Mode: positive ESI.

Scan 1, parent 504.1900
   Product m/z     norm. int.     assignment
       97.0308              5
      114.0568              7
      138.0552              5     C7H8NO2+
      144.0655             23    C6H10NO3+
      145.0493              8      C6H9O4+
      146.0783              5
      156.0665              5
      162.0762             31    C6H12NO4+
      170.0569              5
      174.0733             18
      186.0703              5
      194.0790              5   C10H12NO3+
      204.0862              7    C8H14NO5+
      222.0662              7
      240.0524              4
      240.0854             17   C11H14NO5+
      246.1014              4
      258.0973              7   C11H16NO6+
      270.0700              8
      270.0936              7
      279.0324              5
      288.1044             31
      306.1148            100 C12H20NO8+ (C6H14O7 lost)
      307.0871              4 C8H19O12+ (C10H15NO3 lost)
      307.1235             27
      324.1285             15 C12H22NO9+ (C6H12O6 lost)
      325.1251              5 C16H21O7+ (C2H13NO8 lost)
      381.0748              5
      402.1391              5 C17H24NO10+ (CH10O5 lost)
      450.1504              7
      468.1705             31 C18H30NO13+ (2 H2O lost)
      469.1738              7
      486.1759              8 C18H32NO14+ (H2O lost)
Interpretation: C18H34NO15+; most likely C18H33NO15 as [M+H]+. No structure assigned. (p = 0.92). It comes off at 15 s.

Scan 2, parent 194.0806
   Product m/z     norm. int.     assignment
       95.0499              4 C6H7O+ (C4H5NO2 lost)
      105.0324            100 C7H5O+ (C3H7NO2 lost)
      106.0414              7
      107.0292              7
      107.0488             22 C7H7O+ (C3H5NO2 lost)
      120.0829              8
      121.0257             16
      122.0844              5
      130.0661              4 C9H8N+ (CH2O2 + H2O lost)
      134.0345              6
      135.0446             48 C8H7O2+ (C2H5NO lost)
      136.0450              7
      155.0315              4
      157.0834              6
      161.0231              6
      188.9202              5
      190.9580              6
Interpretation: Composition C10H12NO3+; not identified further. (p = 0.93). It comes off at 162 s.

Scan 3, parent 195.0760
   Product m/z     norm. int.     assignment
       98.9829              8
      104.0490              5 C7H6N+ (C2H5NO3 lost)
      106.0281             15 C6H4NO+ (C3H7NO2 lost)
      108.0347              6
      120.0455              5 C7H6NO+ (C2H5NO2 lost)
      122.0597             13 C7H8NO+ (C2H3NO2 lost)
      124.0356              5
      131.0603              8 C8H7N2+ (CH2O2 + H2O lost)
      132.0415              6
      134.0460             41
      135.0418             12
      149.0700            100 C8H9N2O+ (CH2O2 lost)
      150.0679             11
      154.0723              5
      188.9262             12
      190.9600              8
      195.0765             12    precursor
Interpretation: C9H11N2O3+; most likely C9H10N2O3 as [M+H]+. No structure assigned. (p = 0.93). It comes off at 27 s.
Possible structures for C9H10N2O3 [M+H]+ (probability): 2-(pyridine-3-carbonylamino)propanoic acid, CC(NC(=O)c1cccnc1)C(=O)O 0.15; none of these 0.85

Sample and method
Source given for the study: animalia
Mass spectrometer: maXis
Preparation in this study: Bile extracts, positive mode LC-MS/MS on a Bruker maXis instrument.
Material: bile
Method: positive mode LC-MS/MS, maXis
Project: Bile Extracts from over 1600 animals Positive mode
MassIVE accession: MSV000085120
